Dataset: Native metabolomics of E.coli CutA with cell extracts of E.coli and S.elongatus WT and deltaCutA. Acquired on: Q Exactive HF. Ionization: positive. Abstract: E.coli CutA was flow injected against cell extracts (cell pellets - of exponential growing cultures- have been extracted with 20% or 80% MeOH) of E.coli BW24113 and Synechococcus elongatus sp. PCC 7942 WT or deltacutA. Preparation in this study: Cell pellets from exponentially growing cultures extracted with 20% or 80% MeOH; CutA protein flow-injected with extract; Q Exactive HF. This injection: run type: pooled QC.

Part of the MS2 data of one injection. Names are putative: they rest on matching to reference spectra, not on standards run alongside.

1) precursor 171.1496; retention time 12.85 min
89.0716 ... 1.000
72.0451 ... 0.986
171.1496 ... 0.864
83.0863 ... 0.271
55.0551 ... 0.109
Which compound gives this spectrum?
Likely formula C9H18N2O ([M+H]+, ion C9H19N2O+).
Peak assignments: 171.1496 = C9H19N2O+ precursor | 89.0716 = C3H9N2O+ (loss of C6H10) | 83.0863 = C6H11+ (loss of C3H8N2O) | 72.0451 = C3H6NO+ (loss of C6H13N) | 55.0551 = C4H7+ (loss of C5H12N2O)
Candidates for C9H18N2O [M+H]+, with the chance of each: 3-Cyclohexyl-1,1-dimethylurea, CN(C)C(=O)NC1CCCCC1 (0.28) | something else (0.72)

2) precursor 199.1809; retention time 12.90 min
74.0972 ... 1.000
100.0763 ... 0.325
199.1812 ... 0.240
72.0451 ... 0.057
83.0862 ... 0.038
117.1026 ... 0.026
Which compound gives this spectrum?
Likely formula C11H22N2O ([M+H]+, ion C11H23N2O+).
Peak assignments: 199.1812 = C11H23N2O+ precursor | 100.0763 = C5H10NO+ (loss of C6H13N) | 74.0972 = C4H12N+ (loss of C7H11NO) | 72.0451 = C3H6NO+ (loss of C8H17N)
Candidates for C11H22N2O [M+H]+, with the chance of each: 3-cyclohexyl-1,1-diethylurea, CCN(CC)C(=O)NC1CCCCC1 (0.20) | something else (0.80)

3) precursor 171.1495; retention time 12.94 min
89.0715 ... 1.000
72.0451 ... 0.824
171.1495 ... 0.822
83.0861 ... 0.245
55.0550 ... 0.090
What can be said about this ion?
Likely formula C9H18N2O ([M+H]+, ion C9H19N2O+).
Peak assignments: 171.1495 = C9H19N2O+ precursor | 89.0715 = C3H9N2O+ (loss of C6H10) | 83.0861 = C6H11+ (loss of C3H8N2O) | 72.0451 = C3H6NO+ (loss of C6H13N) | 55.0550 = C4H7+ (loss of C5H12N2O)
Candidates for C9H18N2O [M+H]+, with the chance of each: 3-Cyclohexyl-1,1-dimethylurea, CN(C)C(=O)NC1CCCCC1 (0.28) | something else (0.72)

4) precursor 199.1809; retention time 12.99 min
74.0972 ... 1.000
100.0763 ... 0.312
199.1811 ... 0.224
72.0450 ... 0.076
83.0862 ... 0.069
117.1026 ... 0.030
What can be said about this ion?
Likely formula C11H22N2O ([M+H]+, ion C11H23N2O+). Likely class: Organic carbonic acids and derivatives.
Peak assignments: 199.1811 = C11H23N2O+ precursor | 100.0763 = C5H10NO+ (loss of C6H13N) | 83.0862 = C6H11+ (loss of C5H12N2O) | 74.0972 = C4H12N+ (loss of C7H11NO) | 72.0450 = C3H6NO+ (loss of C8H17N)
Candidates for C11H22N2O [M+H]+, with the chance of each: 3-cyclohexyl-1,1-diethylurea, CCN(CC)C(=O)NC1CCCCC1 (0.20) | something else (0.80)

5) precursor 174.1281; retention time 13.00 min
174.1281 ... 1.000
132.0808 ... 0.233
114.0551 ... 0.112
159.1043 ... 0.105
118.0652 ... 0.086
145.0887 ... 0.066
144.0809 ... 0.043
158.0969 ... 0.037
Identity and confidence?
Putatively 2,2,4-Trimethyl-1,2-dihydroquinoline (C12H15N, [M+H]+): CC1=CC(C)(C)Nc2ccccc21 Regioisomers cannot be ruled out by MS2.
Peak assignments: 174.1281 = C12H16N+ precursor | 159.1043 = C11H13N+• | 158.0969 = C11H12N+ (loss of CH4) | 145.0887 = C10H11N+• | 144.0809 = C10H10N+ (loss of C2H6) | 132.0808 = C9H10N+ (loss of C3H6) | 118.0652 = C8H8N+ (loss of C4H8)

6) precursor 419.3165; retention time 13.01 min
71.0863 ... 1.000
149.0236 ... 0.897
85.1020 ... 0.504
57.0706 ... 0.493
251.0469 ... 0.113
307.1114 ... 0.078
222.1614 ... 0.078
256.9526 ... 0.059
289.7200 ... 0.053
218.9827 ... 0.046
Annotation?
No annotation.

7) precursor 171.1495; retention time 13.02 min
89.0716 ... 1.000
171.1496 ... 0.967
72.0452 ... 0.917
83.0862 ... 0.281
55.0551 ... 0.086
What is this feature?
Likely formula C9H18N2O ([M+H]+, ion C9H19N2O+).
Peak assignments: 171.1496 = C9H19N2O+ precursor | 89.0716 = C3H9N2O+ (loss of C6H10) | 83.0862 = C6H11+ (loss of C3H8N2O) | 72.0452 = C3H6NO+ (loss of C6H13N) | 55.0551 = C4H7+ (loss of C5H12N2O)
Candidates for C9H18N2O [M+H]+, with the chance of each: 3-Cyclohexyl-1,1-dimethylurea, CN(C)C(=O)NC1CCCCC1 (0.28) | something else (0.72)

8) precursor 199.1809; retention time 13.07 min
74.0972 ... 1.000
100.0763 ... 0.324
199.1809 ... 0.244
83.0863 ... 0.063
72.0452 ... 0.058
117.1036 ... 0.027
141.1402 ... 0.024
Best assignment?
Likely formula C11H22N2O ([M+H]+, ion C11H23N2O+). Likely class: Organic carbonic acids and derivatives.
Peak assignments: 199.1809 = C11H23N2O+ precursor | 100.0763 = C5H10NO+ (loss of C6H13N) | 83.0863 = C6H11+ (loss of C5H12N2O) | 74.0972 = C4H12N+ (loss of C7H11NO) | 72.0452 = C3H6NO+ (loss of C8H17N)
Candidates for C11H22N2O [M+H]+, with the chance of each: 3-cyclohexyl-1,1-diethylurea, CCN(CC)C(=O)NC1CCCCC1 (0.20) | something else (0.80)

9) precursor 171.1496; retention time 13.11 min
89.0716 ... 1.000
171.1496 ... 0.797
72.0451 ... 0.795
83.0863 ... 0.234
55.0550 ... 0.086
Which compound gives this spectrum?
Likely formula C9H18N2O ([M+H]+, ion C9H19N2O+).
Peak assignments: 171.1496 = C9H19N2O+ precursor | 89.0716 = C3H9N2O+ (loss of C6H10) | 83.0863 = C6H11+ (loss of C3H8N2O) | 72.0451 = C3H6NO+ (loss of C6H13N) | 55.0550 = C4H7+ (loss of C5H12N2O)
Candidates for C9H18N2O [M+H]+, with the chance of each: 3-Cyclohexyl-1,1-dimethylurea, CN(C)C(=O)NC1CCCCC1 (0.28) | something else (0.72)

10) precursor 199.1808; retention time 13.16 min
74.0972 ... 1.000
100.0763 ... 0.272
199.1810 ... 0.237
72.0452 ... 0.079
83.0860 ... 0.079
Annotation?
Likely formula C11H22N2O ([M+H]+, ion C11H23N2O+). Likely class: Organic carbonic acids and derivatives.
Peak assignments: 199.1810 = C11H23N2O+ precursor | 100.0763 = C5H10NO+ (loss of C6H13N) | 83.0860 = C6H11+ (loss of C5H12N2O) | 74.0972 = C4H12N+ (loss of C7H11NO) | 72.0452 = C3H6NO+ (loss of C8H17N)
Candidates for C11H22N2O [M+H]+, with the chance of each: 3-cyclohexyl-1,1-diethylurea, CCN(CC)C(=O)NC1CCCCC1 (0.20) | something else (0.80)

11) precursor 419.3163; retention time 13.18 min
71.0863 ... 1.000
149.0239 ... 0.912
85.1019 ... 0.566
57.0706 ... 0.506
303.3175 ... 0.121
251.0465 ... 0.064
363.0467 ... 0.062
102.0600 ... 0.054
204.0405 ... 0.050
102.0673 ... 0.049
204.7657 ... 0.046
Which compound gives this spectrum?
No confident match or formula.

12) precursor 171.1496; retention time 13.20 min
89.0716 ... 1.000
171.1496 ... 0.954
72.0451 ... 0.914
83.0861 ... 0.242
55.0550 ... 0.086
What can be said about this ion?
Likely formula C9H18N2O ([M+H]+, ion C9H19N2O+).
Peak assignments: 171.1496 = C9H19N2O+ precursor | 89.0716 = C3H9N2O+ (loss of C6H10) | 83.0861 = C6H11+ (loss of C3H8N2O) | 72.0451 = C3H6NO+ (loss of C6H13N) | 55.0550 = C4H7+ (loss of C5H12N2O)
Candidates for C9H18N2O [M+H]+, with the chance of each: 3-Cyclohexyl-1,1-dimethylurea, CN(C)C(=O)NC1CCCCC1 (0.28) | something else (0.72)
